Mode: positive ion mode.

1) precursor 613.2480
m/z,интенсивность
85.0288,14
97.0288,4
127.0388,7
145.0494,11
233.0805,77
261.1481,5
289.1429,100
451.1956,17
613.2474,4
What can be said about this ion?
Ion formula C29H41O14+; adduct and structure open. RT = 4.9 min.
Peaks:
- 85.0288 C4H5O2+
- 97.0288 C5H5O2+
- 127.0388 C6H7O3+
- 145.0494 C6H9O4+
- 233.0805 C13H13O4+
- 261.1481 C16H21O3+
- 289.1429 C17H21O4+
- 451.1956 C23H31O9+
- 613.2474 C29H41O14+ (precursor)

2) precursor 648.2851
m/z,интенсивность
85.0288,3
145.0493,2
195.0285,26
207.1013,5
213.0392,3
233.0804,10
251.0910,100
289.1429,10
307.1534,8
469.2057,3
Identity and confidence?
C29H46NO15+; most likely C29H42O15 as [M+NH4]+. No structure assigned. RT = 4.9 min.
Peaks:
- 195.0285 C9H7O5+
- 207.1013 C12H15O3+
- 233.0804 C13H13O4+
- 251.0910 C13H15O5+
- 289.1429 C17H21O4+
- 307.1534 C17H23O5+

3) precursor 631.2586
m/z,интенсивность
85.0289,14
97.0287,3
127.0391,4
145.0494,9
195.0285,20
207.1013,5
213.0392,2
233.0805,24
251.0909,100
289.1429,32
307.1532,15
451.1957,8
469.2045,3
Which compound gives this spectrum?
C29H43O15+; most likely C29H42O15 as [M+H]+. No structure assigned. RT = 4.9 min.
Peaks:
- 85.0289 C4H5O2+
- 127.0391 C6H7O3+
- 145.0494 C6H9O4+
- 195.0285 C9H7O5+
- 207.1013 C12H15O3+
- 233.0805 C13H13O4+
- 251.0909 C13H15O5+
- 289.1429 C17H21O4+
- 307.1532 C17H23O5+
- 451.1957 C23H31O9+

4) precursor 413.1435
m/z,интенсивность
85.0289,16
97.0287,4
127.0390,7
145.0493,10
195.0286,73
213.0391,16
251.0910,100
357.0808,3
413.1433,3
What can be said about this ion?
Ion formula probably C19H25O10+. RT = 4.9 min.
Peaks:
- 85.0289 C4H5O2+
- 97.0287 C5H5O2+
- 127.0390 C6H7O3+
- 145.0493 C6H9O4+
- 195.0286 C9H7O5+
- 213.0391 C9H9O6+
- 251.0910 C13H15O5+
- 413.1433 C19H25O10+ (precursor)

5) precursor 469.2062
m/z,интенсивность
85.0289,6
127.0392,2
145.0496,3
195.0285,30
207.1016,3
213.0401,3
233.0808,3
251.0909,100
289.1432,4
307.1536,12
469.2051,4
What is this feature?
Ion formula probably C23H33O10+. RT = 4.9 min.
Peaks:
- 85.0289 C4H5O2+
- 195.0285 C9H7O5+
- 251.0909 C13H15O5+
- 289.1432 C17H21O4+
- 307.1536 C17H23O5+
- 469.2051 C23H33O10+ (precursor)

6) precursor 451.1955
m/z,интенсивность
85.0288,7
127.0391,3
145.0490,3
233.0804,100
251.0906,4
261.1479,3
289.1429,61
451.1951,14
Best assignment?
Ion formula probably C23H31O9+. RT = 4.9 min.
Peaks:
- 85.0288 C4H5O2+
- 233.0804 C13H13O4+
- 289.1429 C17H21O4+
- 451.1951 C23H31O9+ (precursor)

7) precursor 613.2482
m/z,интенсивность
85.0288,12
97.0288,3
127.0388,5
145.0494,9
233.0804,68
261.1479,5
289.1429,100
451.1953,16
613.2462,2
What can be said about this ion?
Ion formula C29H41O14+; adduct and structure open. RT = 4.9 min.
Peaks:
- 85.0288 C4H5O2+
- 127.0388 C6H7O3+
- 145.0494 C6H9O4+
- 233.0804 C13H13O4+
- 261.1479 C16H21O3+
- 289.1429 C17H21O4+
- 451.1953 C23H31O9+
- 613.2462 C29H41O14+ (precursor)

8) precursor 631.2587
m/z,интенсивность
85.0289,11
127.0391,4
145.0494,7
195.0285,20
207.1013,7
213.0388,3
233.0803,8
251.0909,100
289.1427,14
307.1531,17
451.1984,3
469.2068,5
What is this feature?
C29H43O15+; most likely C29H42O15 as [M+H]+. No structure assigned. RT = 4.9 min.
Peaks:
- 85.0289 C4H5O2+
- 145.0494 C6H9O4+
- 195.0285 C9H7O5+
- 207.1013 C12H15O3+
- 233.0803 C13H13O4+
- 251.0909 C13H15O5+
- 289.1427 C17H21O4+
- 307.1531 C17H23O5+
- 469.2068 C23H33O10+

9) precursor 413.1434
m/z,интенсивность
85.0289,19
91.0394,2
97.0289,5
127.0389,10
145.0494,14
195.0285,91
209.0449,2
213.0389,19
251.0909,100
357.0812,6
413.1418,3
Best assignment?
Ion formula probably C19H25O10+. RT = 4.9 min.
Peaks:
- 85.0289 C4H5O2+
- 97.0289 C5H5O2+
- 127.0389 C6H7O3+
- 145.0494 C6H9O4+
- 195.0285 C9H7O5+
- 213.0389 C9H9O6+
- 251.0909 C13H15O5+
- 357.0812 C15H17O10+ (C4H8 lost)
- 413.1418 C19H25O10+ (precursor)

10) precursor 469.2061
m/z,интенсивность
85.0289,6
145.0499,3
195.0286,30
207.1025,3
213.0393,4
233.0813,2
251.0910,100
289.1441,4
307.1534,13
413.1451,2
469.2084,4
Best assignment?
Ion formula probably C23H33O10+. RT = 4.9 min.
Peaks:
- 85.0289 C4H5O2+
- 195.0286 C9H7O5+
- 251.0910 C13H15O5+
- 289.1441 C17H21O4+
- 307.1534 C17H23O5+
- 469.2084 C23H33O10+ (precursor)

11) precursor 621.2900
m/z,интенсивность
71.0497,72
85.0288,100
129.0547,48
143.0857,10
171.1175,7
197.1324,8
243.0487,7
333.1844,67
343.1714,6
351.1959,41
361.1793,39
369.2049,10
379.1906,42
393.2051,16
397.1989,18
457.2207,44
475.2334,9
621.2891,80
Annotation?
C32H45O12+; most likely C32H44O12 as [M+H]+. No structure assigned. RT = 4.9 min.
Candidates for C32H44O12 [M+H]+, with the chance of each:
- CC(=O)OC1CC2(O)C3CCC4(O)CC(OC5OC(C)C(O)C(O)C5O)CCC4(C=O)C3CCC2(C)C1c1ccc(=O)oc1 (in silico), p=7%
- CC(=O)OC1CC2(C=O)C3CCC4(C)C(c5ccc(=O)oc5)CCC4(O)C3CCC2(O)CC1OC1OC(C)C(O)C(O)C1O (in silico), p=4%
- something else, p=89%
Peaks:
- 71.0497 C4H7O+
- 85.0288 C4H5O2+
- 129.0547 C6H9O3+
- 143.0857 C11H11+
- 171.1175 C13H15+
- 197.1324 C15H17+
- 333.1844 C23H25O2+
- 351.1959 C23H27O3+
- 379.1906 C24H27O4+
- 393.2051 C25H29O4+
- 475.2334 C26H35O8+
- 621.2891 C32H45O12+ (precursor)

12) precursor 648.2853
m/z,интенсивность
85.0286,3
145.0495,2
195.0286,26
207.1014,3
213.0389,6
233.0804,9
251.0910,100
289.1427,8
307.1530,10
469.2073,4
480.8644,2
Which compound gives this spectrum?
C29H46NO15+; most likely C29H42O15 as [M+NH4]+. No structure assigned. RT = 4.9 min.
Peaks:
- 195.0286 C9H7O5+
- 213.0389 C9H9O6+
- 233.0804 C13H13O4+
- 251.0910 C13H15O5+
- 289.1427 C17H21O4+
- 469.2073 C23H33O10+

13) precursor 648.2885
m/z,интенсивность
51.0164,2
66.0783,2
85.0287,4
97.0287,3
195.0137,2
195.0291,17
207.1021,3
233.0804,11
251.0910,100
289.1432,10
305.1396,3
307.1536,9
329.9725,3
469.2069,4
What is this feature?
C29H46NO15+; most likely C29H42O15 as [M+NH4]+. No structure assigned. RT = 5.0 min.
Peaks:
- 195.0291 C9H7O5+
- 233.0804 C13H13O4+
- 251.0910 C13H15O5+
- 289.1432 C17H21O4+
- 307.1536 C17H23O5+
- 469.2069 C23H33O10+

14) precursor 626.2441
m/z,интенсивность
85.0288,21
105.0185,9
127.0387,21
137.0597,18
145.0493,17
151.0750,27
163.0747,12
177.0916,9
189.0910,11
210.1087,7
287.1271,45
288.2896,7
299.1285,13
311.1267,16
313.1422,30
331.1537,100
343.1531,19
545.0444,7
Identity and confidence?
C29H40NO14+; most likely C29H36O14 as [M+NH4]+. No structure assigned. RT = 5.0 min.
Candidates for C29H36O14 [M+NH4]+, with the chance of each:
- COc1cc(C2Oc3c(OC)cc(CCCO)cc3C2COC2OC(COC(=O)CC(=O)O)C(O)C(O)C2O)ccc1O (in silico), p=21%
- something else, p=79%
Peaks:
- 85.0288 C4H5O2+
- 105.0185 C3H5O4+
- 127.0387 C6H7O3+
- 137.0597 C8H9O2+
- 145.0493 C6H9O4+
- 151.0750 C9H11O2+
- 163.0747 C10H11O2+
- 177.0916 C11H13O2+
- 189.0910 C12H13O2+
- 287.1271 C17H19O4+
- 299.1285 C18H19O4+
- 331.1537 C19H23O5+
- 343.1531 C20H23O5+

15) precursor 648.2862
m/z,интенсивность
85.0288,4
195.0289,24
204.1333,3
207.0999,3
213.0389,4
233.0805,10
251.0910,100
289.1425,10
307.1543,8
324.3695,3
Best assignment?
C29H46NO15+; most likely C29H42O15 as [M+NH4]+. No structure assigned. RT = 5.0 min.
Peaks:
- 85.0288 C4H5O2+
- 195.0289 C9H7O5+
- 213.0389 C9H9O6+
- 233.0805 C13H13O4+
- 251.0910 C13H15O5+
- 289.1425 C17H21O4+
- 307.1543 C17H23O5+

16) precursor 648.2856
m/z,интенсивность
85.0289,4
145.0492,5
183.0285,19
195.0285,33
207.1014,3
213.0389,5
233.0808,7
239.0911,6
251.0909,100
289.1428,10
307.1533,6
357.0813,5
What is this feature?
C29H46NO15+; most likely C29H42O15 as [M+NH4]+. No structure assigned. RT = 5.0 min.
Peaks:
- 85.0289 C4H5O2+
- 145.0492 C6H9O4+
- 183.0285 C8H7O5+
- 195.0285 C9H7O5+
- 213.0389 C9H9O6+
- 233.0808 C13H13O4+
- 239.0911 C12H15O5+
- 251.0909 C13H15O5+
- 289.1428 C17H21O4+
- 307.1533 C17H23O5+
- 357.0813 C15H17O10+

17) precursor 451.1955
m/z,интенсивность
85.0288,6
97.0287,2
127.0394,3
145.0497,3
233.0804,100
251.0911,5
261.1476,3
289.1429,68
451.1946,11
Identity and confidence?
Ion formula probably C23H31O9+. RT = 5.0 min.
Peaks:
- 85.0288 C4H5O2+
- 233.0804 C13H13O4+
- 251.0911 C13H15O5+
- 289.1429 C17H21O4+
- 451.1946 C23H31O9+ (precursor)

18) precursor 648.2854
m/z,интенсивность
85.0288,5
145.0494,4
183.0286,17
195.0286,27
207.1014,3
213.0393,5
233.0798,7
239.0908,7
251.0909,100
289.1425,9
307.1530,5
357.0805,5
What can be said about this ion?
C29H46NO15+; most likely C29H42O15 as [M+NH4]+. No structure assigned. RT = 5.0 min.
Peaks:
- 85.0288 C4H5O2+
- 183.0286 C8H7O5+
- 195.0286 C9H7O5+
- 213.0393 C9H9O6+
- 239.0908 C12H15O5+
- 251.0909 C13H15O5+
- 289.1425 C17H21O4+
- 307.1530 C17H23O5+

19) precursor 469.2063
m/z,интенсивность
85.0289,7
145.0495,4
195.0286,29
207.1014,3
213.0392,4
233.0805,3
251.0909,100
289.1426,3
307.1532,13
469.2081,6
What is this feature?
Ion formula probably C23H33O10+. RT = 5.1 min.
Peaks:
- 85.0289 C4H5O2+
- 195.0286 C9H7O5+
- 251.0909 C13H15O5+
- 307.1532 C17H23O5+
- 469.2081 C23H33O10+ (precursor)

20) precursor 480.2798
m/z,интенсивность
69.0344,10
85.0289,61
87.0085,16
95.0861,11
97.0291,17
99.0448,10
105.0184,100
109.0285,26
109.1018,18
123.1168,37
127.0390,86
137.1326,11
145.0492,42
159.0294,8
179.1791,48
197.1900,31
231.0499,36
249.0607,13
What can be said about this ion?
C22H42NO10+; most likely C22H38O10 as [M+NH4]+. No structure assigned. RT = 5.1 min.
Peaks:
- 69.0344 C4H5O+
- 85.0289 C4H5O2+
- 87.0085 C3H3O3+
- 95.0861 C7H11+
- 97.0291 C5H5O2+
- 99.0448 C5H7O2+
- 105.0184 C3H5O4+
- 109.0285 C6H5O2+
- 109.1018 C8H13+
- 123.1168 C9H15+
- 127.0390 C6H7O3+
- 137.1326 C10H17+
- 145.0492 C6H9O4+
- 159.0294 C6H7O5+
- 179.1791 C13H23+
- 197.1900 C13H25O+
- 231.0499 C9H11O7+
- 249.0607 C9H13O8+

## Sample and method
Source: Adromischus cristatus
Acquired on: Orbitrap Fusion
Sample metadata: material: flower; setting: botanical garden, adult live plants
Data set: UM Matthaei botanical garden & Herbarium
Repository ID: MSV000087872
